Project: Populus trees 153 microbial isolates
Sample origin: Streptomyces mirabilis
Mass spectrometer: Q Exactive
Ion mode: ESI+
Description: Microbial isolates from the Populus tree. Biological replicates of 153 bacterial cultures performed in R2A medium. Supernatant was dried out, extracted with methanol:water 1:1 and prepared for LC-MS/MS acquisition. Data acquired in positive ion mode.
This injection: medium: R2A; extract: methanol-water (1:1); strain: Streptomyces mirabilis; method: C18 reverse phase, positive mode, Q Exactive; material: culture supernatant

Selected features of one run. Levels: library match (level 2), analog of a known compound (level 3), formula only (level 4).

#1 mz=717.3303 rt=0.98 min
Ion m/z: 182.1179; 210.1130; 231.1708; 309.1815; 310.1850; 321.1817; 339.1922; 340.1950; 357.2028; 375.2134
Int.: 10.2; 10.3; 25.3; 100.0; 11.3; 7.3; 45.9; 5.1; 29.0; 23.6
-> No annotation.

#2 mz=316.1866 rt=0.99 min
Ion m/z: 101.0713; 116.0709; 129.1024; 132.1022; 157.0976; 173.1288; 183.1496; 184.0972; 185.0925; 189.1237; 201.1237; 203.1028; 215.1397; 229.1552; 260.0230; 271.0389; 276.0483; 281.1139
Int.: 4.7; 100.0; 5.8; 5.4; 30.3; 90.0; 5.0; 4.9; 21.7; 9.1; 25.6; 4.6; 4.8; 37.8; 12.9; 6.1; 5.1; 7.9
label: C4H9N2O+; C5H10NO2+; C6H13N2O+; C6H14NO2+; C7H13N2O2+; C8H17N2O2+; C10H19N2O+; C9H14NO3+; C8H13N2O3+; C8H17N2O3+; C9H17N2O3+; C8H15N2O4+; C10H19N2O3+; C11H21N2O3+ (C3H5NO2 lost); -; -; -; -
-> C14H26N3O5+; most likely C14H25N3O5 as [M+H]+. No structure assigned. Likely class: Carboxylic acids and derivatives. Estimated probability 0.97.

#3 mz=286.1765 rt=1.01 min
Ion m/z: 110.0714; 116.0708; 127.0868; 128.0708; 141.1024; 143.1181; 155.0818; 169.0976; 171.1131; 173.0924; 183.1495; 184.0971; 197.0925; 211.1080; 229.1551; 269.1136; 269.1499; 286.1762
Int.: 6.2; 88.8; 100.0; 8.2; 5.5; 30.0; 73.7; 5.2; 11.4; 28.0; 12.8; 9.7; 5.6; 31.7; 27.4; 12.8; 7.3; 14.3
label: C5H8N3+; C5H10NO2+; C6H11N2O+; C6H10NO2+; C7H13N2O+; C7H15N2O+; C7H11N2O2+; C8H13N2O2+; C8H15N2O2+; C7H13N2O3+; C10H19N2O+; C9H14NO3+; C9H13N2O3+ (C4H11NO lost); C10H15N2O3+ (C3H9NO lost); C11H21N2O3+ (C2H3NO lost); -; C13H21N2O4+ (NH3 lost); C13H24N3O4+ precursor
-> C13H24N3O4+; most likely C13H23N3O4 as [M+H]+. No structure assigned. Estimated probability 0.96.
Candidates for C13H23N3O4 [M+H]+, with the chance of each: Gly-Pro-Ile, CCC(C)C(NC(=O)C1CCCN1C(=O)CN)C(=O)O 20%; Gly-Pro-Leu, CC(C)CC(NC(=O)C1CCCN1C(=O)CN)C(=O)O 17%; something else 63%

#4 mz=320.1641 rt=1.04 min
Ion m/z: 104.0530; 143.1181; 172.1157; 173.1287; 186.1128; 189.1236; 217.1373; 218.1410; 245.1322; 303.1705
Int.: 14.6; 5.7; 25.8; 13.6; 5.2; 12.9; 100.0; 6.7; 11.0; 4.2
label: C4H10NS+; C7H15N2O+; C9H18NS+; C8H17N2O2+; C9H16NO3+; C8H17N2O3+; C10H21N2OS+; -; C11H21N2O2S+ (C2H5NO2 lost); -
-> C13H26N3O4S+; most likely C13H25N3O4S as [M+H]+. No structure assigned. Estimated probability 0.99.
Candidates for C13H25N3O4S [M+H]+, with the chance of each: Met-Leu-Gly, CSCCC(N)C(=O)NC(CC(C)C)C(=O)NCC(=O)O 11%; Met-Ile-Gly, CCC(C)C(NC(=O)C(N)CCSC)C(=O)NCC(=O)O 8%; something else 81%

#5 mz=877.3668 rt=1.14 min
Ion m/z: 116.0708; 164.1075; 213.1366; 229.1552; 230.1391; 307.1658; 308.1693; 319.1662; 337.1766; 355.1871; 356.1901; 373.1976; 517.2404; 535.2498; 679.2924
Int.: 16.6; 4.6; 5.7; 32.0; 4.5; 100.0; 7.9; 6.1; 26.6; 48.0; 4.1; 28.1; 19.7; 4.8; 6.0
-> Unknown.

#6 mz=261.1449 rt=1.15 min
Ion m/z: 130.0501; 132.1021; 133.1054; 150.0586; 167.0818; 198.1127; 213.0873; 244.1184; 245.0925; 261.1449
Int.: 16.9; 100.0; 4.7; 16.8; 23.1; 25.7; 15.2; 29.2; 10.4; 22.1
label: C5H8NO3+; C6H14NO2+; -; -; C8H11N2O2+ (C3H10O3 lost); C10H16NO3+ (CH5NO2 lost); C9H13N2O4+ (C2H8O lost); C11H18NO5+ (NH3 lost); -; C11H21N2O5+ precursor
-> Ion formula C11H21N2O5+; adduct and structure open. Estimated probability 1.00.

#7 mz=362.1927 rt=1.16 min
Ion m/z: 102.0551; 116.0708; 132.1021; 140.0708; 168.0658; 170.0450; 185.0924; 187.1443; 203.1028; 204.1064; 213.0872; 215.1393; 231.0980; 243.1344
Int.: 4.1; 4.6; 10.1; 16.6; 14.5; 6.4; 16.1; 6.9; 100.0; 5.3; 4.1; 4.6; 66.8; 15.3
label: C4H8NO2+; C5H10NO2+; C6H14NO2+; C7H10NO2+; C8H10NO3+; C7H8NO4+; C8H13N2O3+; C9H19N2O2+; C8H15N2O4+; -; C9H13N2O4+; C10H19N2O3+; C9H15N2O5+; C11H19N2O4+
-> C15H28N3O7+; most likely C15H27N3O7 as [M+H]+. No structure assigned. Estimated probability 1.00.

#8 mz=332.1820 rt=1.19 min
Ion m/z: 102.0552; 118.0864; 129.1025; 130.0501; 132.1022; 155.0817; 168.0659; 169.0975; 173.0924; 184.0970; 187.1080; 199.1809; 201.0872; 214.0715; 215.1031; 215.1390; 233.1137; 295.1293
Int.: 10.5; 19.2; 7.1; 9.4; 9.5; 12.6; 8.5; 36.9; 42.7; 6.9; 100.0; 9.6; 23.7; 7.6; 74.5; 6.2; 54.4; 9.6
label: C4H8NO2+; C5H12NO2+; C6H13N2O+; C5H8NO3+; C6H14NO2+; C7H11N2O2+; C8H10NO3+; C8H13N2O2+; C7H13N2O3+; C9H14NO3+; C8H15N2O3+; C11H23N2O+; C8H13N2O4+; C9H12NO5+; C9H15N2O4+; C10H19N2O3+; C9H17N2O5+ (C5H9NO lost); -
-> C14H26N3O6+; most likely C14H25N3O6 as [M+H]+. No structure assigned. Estimated probability 0.98.

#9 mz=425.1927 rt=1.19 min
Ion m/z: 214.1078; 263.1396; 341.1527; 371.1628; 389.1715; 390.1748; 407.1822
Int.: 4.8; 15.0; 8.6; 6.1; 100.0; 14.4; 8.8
label: C10H16NO4+; C14H19N2O3+; -; -; C20H25N2O6+ (2 H2O lost); -; C20H27N2O7+ (H2O lost)
-> C20H29N2O8+; most likely C20H28N2O8 as [M+H]+. No structure assigned. Estimated probability 0.95.
Candidates for C20H28N2O8 [M+H]+, with the chance of each: O=C(O)C(Cc1ccccc1)NC(=O)C1CCCN1CC(=O)C(O)C(O)C(O)CO (in silico) 7%; O=C(O)C(Cc1ccccc1)NC(=O)C1CCCN1CC1(O)OC(CO)C(O)C1O (in silico) 6%; something else 87%

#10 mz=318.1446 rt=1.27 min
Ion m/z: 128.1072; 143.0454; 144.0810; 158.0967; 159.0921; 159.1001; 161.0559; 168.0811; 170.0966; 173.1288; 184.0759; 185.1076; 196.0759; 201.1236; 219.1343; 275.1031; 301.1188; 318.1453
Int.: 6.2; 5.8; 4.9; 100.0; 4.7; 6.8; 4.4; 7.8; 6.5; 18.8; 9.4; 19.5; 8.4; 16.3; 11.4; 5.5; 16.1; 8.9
label: C7H14NO+; C5H7N2O3+; C10H10N+; C11H12N+; C10H11N2+; -; C5H9N2O4+; C12H10N+; C12H12N+; -; C12H10NO+; C12H13N2+; C13H10NO+; -; -; C14H15N2O4+ (C2H5N lost); C16H17N2O4+ (NH3 lost); C16H20N3O4+ precursor
-> C16H20N3O4+; most likely C16H19N3O4 as [M+H]+. No structure assigned. Estimated probability 0.97.
Candidates for C16H19N3O4 [M+H]+, with the chance of each: CC1NC(C(=O)NC(CO)C(=O)O)Cc2c1[nH]c1ccccc21 (in silico) 14%; something else 86%

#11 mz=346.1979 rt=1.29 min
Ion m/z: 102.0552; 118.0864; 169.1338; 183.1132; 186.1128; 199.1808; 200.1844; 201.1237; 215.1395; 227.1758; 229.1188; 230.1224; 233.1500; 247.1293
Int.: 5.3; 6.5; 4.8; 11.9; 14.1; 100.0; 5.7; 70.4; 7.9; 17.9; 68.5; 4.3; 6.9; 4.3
label: C4H8NO2+; C5H12NO2+; C9H17N2O+; C9H15N2O2+; C9H16NO3+; C11H23N2O+; -; C9H17N2O3+; C10H19N2O3+; C12H23N2O2+; C10H17N2O4+; -; C10H21N2O4+; C10H19N2O5+ (C5H9NO lost)
-> C15H28N3O6+; most likely C15H27N3O6 as [M+H]+. No structure assigned. Estimated probability 0.98.
Candidates for C15H27N3O6 [M+H]+, with the chance of each: Glu-Val-Val, CC(C)C(NC(=O)C(NC(=O)C(N)CCC(=O)O)C(C)C)C(=O)O 10%; Val-Glu-Val, CC(C)C(N)C(=O)NC(CCC(=O)O)C(=O)NC(C(=O)O)C(C)C 5%; something else 85%

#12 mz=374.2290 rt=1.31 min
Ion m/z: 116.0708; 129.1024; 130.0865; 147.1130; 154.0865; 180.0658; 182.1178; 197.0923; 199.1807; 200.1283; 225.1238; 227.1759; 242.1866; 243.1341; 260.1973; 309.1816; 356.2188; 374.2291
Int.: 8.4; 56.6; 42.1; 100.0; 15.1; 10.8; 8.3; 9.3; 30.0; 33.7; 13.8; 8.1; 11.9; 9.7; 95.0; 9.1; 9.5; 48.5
label: C5H10NO2+; C6H13N2O+; C6H12NO2+; C6H15N2O2+; C8H12NO2+; C9H10NO3+; C10H16NO2+; C9H13N2O3+; C11H23N2O+; C10H18NO3+; C11H17N2O3+; C12H23N2O2+; C12H24N3O2+; C11H19N2O4+; C12H26N3O3+; C16H25N2O4+ (CH7NO2 lost); C17H30N3O5+ (H2O lost); C17H32N3O6+ precursor
-> C17H32N3O6+; most likely C17H31N3O6 as [M+H]+. No structure assigned. Estimated probability 0.81.

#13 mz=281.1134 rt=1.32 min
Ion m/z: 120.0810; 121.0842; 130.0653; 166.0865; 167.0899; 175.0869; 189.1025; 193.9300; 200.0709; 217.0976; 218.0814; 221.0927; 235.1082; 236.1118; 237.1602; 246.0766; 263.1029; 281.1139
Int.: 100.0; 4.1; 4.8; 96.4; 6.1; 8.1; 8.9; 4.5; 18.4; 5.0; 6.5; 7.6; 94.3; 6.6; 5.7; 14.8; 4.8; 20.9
label: -; -; C9H8N+; C9H12NO2+; -; C10H11N2O+; C11H13N2O+ (C2H4O4 lost); -; C12H10NO2+ (CH7NO3 lost); C12H13N2O2+ (CH2O2 + H2O lost); C12H12NO3+ (CH5NO2 lost); C11H13N2O3+ (C2H4O2 lost); C12H15N2O3+ (CH2O2 lost); -; -; C13H12NO4+ (H2O + NH3 lost); C13H15N2O4+ (H2O lost); C13H17N2O5+ precursor
-> Level 3: C13H16N2O5 | [M+H]+ | Asp-Phe or isomer | NC(CC(=O)O)C(O)=NC(Cc1ccccc1)C(=O)O

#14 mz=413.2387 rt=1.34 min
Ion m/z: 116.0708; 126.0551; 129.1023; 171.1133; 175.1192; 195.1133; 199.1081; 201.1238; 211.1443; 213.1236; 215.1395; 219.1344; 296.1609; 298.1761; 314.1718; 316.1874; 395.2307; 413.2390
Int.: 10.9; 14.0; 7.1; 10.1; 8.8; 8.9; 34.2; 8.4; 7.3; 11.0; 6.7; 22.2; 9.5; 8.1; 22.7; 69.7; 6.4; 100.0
label: C5H10NO2+; C6H8NO2+; C6H13N2O+; C8H15N2O2+; C6H15N4O2+; C10H15N2O2+; C9H15N2O3+; C9H17N2O3+; C11H19N2O2+; C10H17N2O3+; C10H19N2O3+; C9H19N2O4+; C14H22N3O4+; C14H24N3O4+; C14H24N3O5+ (C5H9NO lost); C14H26N3O5+ (C5H7NO lost); C19H31N4O5+ (H2O lost); C19H33N4O6+ precursor
-> C19H33N4O6+; most likely C19H32N4O6 as [M+H]+. No structure assigned. Estimated probability 0.98.
Candidates for C19H32N4O6 [M+H]+, with the chance of each: CC(C)C(NC(=O)C(NC(=O)C1CCCN1C(=O)C1CCCN1)C(C)O)C(=O)O (in silico) 20%; something else 80%

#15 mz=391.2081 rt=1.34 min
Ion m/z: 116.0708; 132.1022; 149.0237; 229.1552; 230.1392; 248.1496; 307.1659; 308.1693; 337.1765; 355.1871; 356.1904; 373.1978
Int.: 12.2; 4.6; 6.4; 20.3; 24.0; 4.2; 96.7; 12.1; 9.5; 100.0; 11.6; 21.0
label: C5H10NO2+; C6H14NO2+; C8H5O3+; C11H21N2O3+; C11H20NO4+; C11H22NO5+; C16H23N2O4+ (CH8O4 lost); -; C17H25N2O5+ (3 H2O lost); C17H27N2O6+ (2 H2O lost); -; C17H29N2O7+ (H2O lost)
-> Tentative composition C17H31N2O8+. Estimated probability 0.76.

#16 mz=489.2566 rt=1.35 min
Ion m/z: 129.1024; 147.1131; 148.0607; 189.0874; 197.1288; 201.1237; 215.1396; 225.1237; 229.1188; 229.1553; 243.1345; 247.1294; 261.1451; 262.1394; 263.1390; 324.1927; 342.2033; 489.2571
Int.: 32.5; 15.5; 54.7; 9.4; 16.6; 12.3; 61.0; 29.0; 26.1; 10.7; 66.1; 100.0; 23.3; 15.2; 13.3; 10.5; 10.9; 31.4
label: C6H13N2O+; C6H15N2O2+; C5H10NO4+; C7H13N2O4+; C10H17N2O2+; C9H17N2O3+; C10H19N2O3+; C11H17N2O3+; C10H17N2O4+; C11H21N2O3+; C11H19N2O4+; C10H19N2O5+; C11H21N2O5+; C10H20N3O5+; C14H19N2O3+; C16H26N3O4+; C16H28N3O5+; C21H37N4O9+ precursor
-> C21H37N4O9+; most likely C21H36N4O9 as [M+H]+. No structure assigned. Likely class: Polypeptides. Estimated probability 0.98.

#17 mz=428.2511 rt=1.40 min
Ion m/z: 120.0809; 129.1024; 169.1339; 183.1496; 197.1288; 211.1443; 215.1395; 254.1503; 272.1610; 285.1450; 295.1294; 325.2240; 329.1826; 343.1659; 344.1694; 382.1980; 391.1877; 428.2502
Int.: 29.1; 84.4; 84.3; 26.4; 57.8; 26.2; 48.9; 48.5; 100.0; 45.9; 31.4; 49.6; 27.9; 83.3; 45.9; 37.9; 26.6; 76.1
label: -; C6H13N2O+; C9H17N2O+; C10H19N2O+; C10H17N2O2+; C11H19N2O2+; C10H19N2O3+; C12H20N3O3+; C12H22N3O4+; C13H21N2O5+; C14H19N2O5+; C16H29N4O3+; C14H25N4O5+ (C5H9NO lost); -; C14H24N4O6+•; C18H28N3O6+ (CH6N2 lost); -; C19H34N5O6+ precursor
-> C19H34N5O6+; most likely C19H33N5O6 as [M+H]+. No structure assigned. Likely class: Polypeptides. Estimated probability 0.93.
Candidates for C19H33N5O6 [M+H]+, with the chance of each: CC(C)C(N)C(=O)NCC(=O)N1CCCC1C(=O)NC(C(=O)NCC(=O)O)C(C)C (in silico) 16%; CC(C)C(N)C(=O)N1CCCC1C(=O)NCC(=O)NC(C(=O)NCC(=O)O)C(C)C 5%; something else 79%

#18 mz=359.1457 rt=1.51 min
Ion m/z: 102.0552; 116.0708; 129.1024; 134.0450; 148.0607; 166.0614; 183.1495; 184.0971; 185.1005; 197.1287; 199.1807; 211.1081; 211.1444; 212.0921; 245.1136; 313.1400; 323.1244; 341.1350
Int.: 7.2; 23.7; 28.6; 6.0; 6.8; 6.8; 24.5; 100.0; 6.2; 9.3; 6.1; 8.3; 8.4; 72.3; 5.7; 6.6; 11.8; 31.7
label: C4H8NO2+; C5H10NO2+; C6H13N2O+; C4H8NO4+; C5H10NO4+; -; C10H19N2O+; C9H14NO3+; -; C10H17N2O2+; -; C10H15N2O3+; C11H19N2O2+; C10H14NO4+; C10H17N2O5+; C14H21N2O6+ (CH2O2 lost); C15H19N2O6+ (2 H2O lost); C15H21N2O7+ (H2O lost)
-> C15H23N2O8+; most likely C15H22N2O8 as [M+H]+. No structure assigned. Estimated probability 0.99.

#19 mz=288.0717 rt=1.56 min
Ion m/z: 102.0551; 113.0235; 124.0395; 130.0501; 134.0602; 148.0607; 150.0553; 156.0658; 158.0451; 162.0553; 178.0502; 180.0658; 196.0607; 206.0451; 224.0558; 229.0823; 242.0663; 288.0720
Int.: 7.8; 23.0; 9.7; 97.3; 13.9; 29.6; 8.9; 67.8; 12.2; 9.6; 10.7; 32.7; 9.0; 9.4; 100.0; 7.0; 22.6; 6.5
label: C4H8NO2+; C5H5O3+; C6H6NO2+; C5H8NO3+; C8H8NO+; C5H10NO4+; C8H8NO2+; C7H10NO3+; C6H8NO4+; C9H8NO2+; C9H8NO3+; C9H10NO3+; C9H10NO4+ (C2H4O4 lost); C10H8NO4+ (CH6O4 lost); C10H10NO5+ (CH2O2 + H2O lost); -; C10H12NO6+ (CH2O2 lost); C11H14NO8+ precursor
-> Ion formula C11H14NO8+; adduct and structure open. Estimated probability 1.00.

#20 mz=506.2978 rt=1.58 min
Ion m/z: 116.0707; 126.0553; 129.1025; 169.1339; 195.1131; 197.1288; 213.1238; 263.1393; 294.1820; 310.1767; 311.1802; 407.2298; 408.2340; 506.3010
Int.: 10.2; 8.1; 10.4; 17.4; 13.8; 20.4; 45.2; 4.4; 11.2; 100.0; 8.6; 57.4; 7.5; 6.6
label: C5H10NO2+; C6H8NO2+; C6H13N2O+; C9H17N2O+; C10H15N2O2+; C10H17N2O2+; C10H17N2O3+; C14H19N2O3+; C15H24N3O3+; C15H24N3O4+; -; C20H31N4O5+ (C5H9NO lost); -; C25H40N5O6+ precursor
-> C25H40N5O6+; most likely C25H39N5O6 as [M+H]+. No structure assigned. Estimated probability 0.99.
Candidates for C25H39N5O6 [M+H]+, with the chance of each: CC(C)C(N)C(=O)N1CCCC1C(=O)N1CCCC1C(=O)N1CCCC1C(=O)N1CCCC1C(=O)O (in silico) 20%; something else 80%

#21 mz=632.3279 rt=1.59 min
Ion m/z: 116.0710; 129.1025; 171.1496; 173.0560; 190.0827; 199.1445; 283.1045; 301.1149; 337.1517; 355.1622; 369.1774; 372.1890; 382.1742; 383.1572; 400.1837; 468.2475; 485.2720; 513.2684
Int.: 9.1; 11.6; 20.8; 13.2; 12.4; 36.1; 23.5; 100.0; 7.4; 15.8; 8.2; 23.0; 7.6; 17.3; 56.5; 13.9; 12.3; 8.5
label: C5H10NO2+; C6H13N2O+; C9H19N2O+; C6H9N2O4+; C6H12N3O4+; C10H19N2O2+; C11H15N4O5+; C11H17N4O6+; C15H21N4O5+; C15H23N4O6+; C16H25N4O6+; C15H26N5O6+; -; C16H23N4O7+; C16H26N5O7+; -; -; -
-> C26H46N7O11+; most likely C26H45N7O11 as [M+H]+. No structure assigned. Estimated probability 0.90.

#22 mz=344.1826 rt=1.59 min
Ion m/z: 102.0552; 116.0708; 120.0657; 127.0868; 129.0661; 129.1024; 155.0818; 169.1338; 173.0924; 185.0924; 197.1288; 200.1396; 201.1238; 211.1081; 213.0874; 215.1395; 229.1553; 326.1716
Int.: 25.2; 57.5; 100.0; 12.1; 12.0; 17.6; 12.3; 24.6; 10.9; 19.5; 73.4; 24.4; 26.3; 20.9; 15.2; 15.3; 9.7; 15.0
label: C4H8NO2+; C5H10NO2+; -; C6H11N2O+; C5H9N2O2+; C6H13N2O+; C7H11N2O2+; C9H17N2O+; C7H13N2O3+; C8H13N2O3+; C10H17N2O2+; C9H18N3O2+; C9H17N2O3+; C10H15N2O3+; C9H13N2O4+; C10H19N2O3+; C11H21N2O3+; C15H24N3O5+ (H2O lost)
-> C15H26N3O6+; most likely C15H25N3O6 as [M+H]+. No structure assigned. Estimated probability 0.98.

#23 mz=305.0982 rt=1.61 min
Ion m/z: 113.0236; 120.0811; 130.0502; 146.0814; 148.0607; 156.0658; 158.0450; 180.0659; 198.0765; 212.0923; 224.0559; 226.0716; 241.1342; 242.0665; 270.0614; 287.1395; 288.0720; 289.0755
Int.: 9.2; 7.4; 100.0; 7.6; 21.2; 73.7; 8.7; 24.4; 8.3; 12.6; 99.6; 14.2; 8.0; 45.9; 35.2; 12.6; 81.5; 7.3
label: C5H5O3+; -; C5H8NO3+; C6H12NO3+; C5H10NO4+; C7H10NO3+; C6H8NO4+; C9H10NO3+; C9H12NO4+; C10H14NO4+ (CH3NO4 lost); C10H10NO5+ (CH7NO3 lost); C10H12NO5+ (CH5NO3 lost); -; C10H12NO6+ (CH5NO2 lost); C11H12NO7+ (H2O + NH3 lost); -; C11H14NO8+ (NH3 lost); -
-> C11H17N2O8+; most likely C11H13NO8 as [M+NH4]+. No structure assigned. Estimated probability 0.94.

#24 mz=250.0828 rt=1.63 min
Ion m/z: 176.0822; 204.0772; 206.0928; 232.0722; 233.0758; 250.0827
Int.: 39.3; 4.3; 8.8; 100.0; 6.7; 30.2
label: C9H10N3O+ (C2H2O3 lost); C10H10N3O2+ (CH2O2 lost); C10H12N3O2+ (CO2 lost); C11H10N3O3+ (H2O lost); -; C11H12N3O4+ precursor
-> C11H12N3O4+; most likely C11H11N3O4 as [M+H]+. No structure assigned. Estimated probability 0.95.

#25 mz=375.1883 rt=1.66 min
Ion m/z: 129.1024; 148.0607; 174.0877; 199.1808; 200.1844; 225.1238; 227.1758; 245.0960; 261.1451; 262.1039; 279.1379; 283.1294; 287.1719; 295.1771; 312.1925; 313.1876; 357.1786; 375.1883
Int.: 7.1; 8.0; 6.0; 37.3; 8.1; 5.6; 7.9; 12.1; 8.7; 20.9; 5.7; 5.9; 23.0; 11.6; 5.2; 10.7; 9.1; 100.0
label: C6H13N2O+; C5H10NO4+; C6H12N3O3+; C11H23N2O+; -; C11H17N2O3+; C12H23N2O2+; -; C11H21N2O5+; C9H16N3O6+; -; C13H19N2O5+ (C2H8N2O2 lost); C12H23N4O4+ (C3H4O3 lost); C14H23N4O3+ (CH4O4 lost); -; C14H25N4O4+ (CH2O3 lost); C15H25N4O6+ (H2O lost); C15H27N4O7+ precursor
-> C15H27N4O7+; most likely C15H26N4O7 as [M+H]+. No structure assigned. Estimated probability 0.91.

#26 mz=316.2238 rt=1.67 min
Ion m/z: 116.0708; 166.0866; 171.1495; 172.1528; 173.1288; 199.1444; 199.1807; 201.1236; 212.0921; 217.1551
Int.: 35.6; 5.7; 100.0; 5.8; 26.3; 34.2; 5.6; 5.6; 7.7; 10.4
label: C5H10NO2+; C9H12NO2+; C9H19N2O+; -; C8H17N2O2+; C10H19N2O2+; C11H23N2O+; C9H17N2O3+; -; C10H21N2O3+ (C5H9NO lost)
-> C15H30N3O4+; most likely C15H29N3O4 as [M+H]+. No structure assigned. Estimated probability 0.99.
Candidates for C15H29N3O4 [M+H]+, with the chance of each: CC(C)C(N)C(=O)NC(C(=O)NC(C(=O)O)C(C)C)C(C)C 46%; something else 54%

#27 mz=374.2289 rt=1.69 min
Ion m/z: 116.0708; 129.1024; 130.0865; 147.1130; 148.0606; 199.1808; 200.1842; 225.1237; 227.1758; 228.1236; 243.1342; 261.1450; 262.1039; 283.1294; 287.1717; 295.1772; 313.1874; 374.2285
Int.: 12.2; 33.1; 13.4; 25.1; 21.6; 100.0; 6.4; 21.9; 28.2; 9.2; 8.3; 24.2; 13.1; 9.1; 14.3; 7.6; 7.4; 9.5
label: C5H10NO2+; C6H13N2O+; C6H12NO2+; C6H15N2O2+; C5H10NO4+; C11H23N2O+; -; C11H17N2O3+; C12H23N2O2+; C11H18NO4+; C11H19N2O4+; C11H21N2O5+; C9H16N3O6+; -; -; -; -; C17H32N3O6+ precursor
-> C17H32N3O6+; most likely C17H31N3O6 as [M+H]+. No structure assigned. Estimated probability 0.97.

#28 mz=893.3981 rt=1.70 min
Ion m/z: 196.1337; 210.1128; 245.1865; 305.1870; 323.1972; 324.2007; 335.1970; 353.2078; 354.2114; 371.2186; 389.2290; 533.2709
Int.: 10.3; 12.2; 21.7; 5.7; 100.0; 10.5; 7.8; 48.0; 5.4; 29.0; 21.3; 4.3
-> Not annotated.

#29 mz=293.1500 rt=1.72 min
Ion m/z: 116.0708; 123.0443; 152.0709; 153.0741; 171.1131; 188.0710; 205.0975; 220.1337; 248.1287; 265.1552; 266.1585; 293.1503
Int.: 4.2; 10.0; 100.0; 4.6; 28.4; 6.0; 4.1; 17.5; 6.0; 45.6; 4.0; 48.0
label: C5H10NO2+; C7H7O2+; C8H10NO2+; -; C8H15N2O2+; C11H10NO2+; C11H13N2O2+ (C4H8O2 lost); C13H18NO2+ (C2H3NO2 lost); C14H18NO3+ (CH3NO lost); C14H21N2O3+ (CO lost); -; C15H21N2O4+ precursor
-> C15H21N2O4+; most likely C15H20N2O4 as [M+H]+. No structure assigned. Estimated probability 0.99.
Candidates for C15H20N2O4 [M+H]+, with the chance of each: CC(C)CC1NC(=O)C(Cc2ccc(O)c(O)c2)NC1=O (in silico) 21%; something else 79%
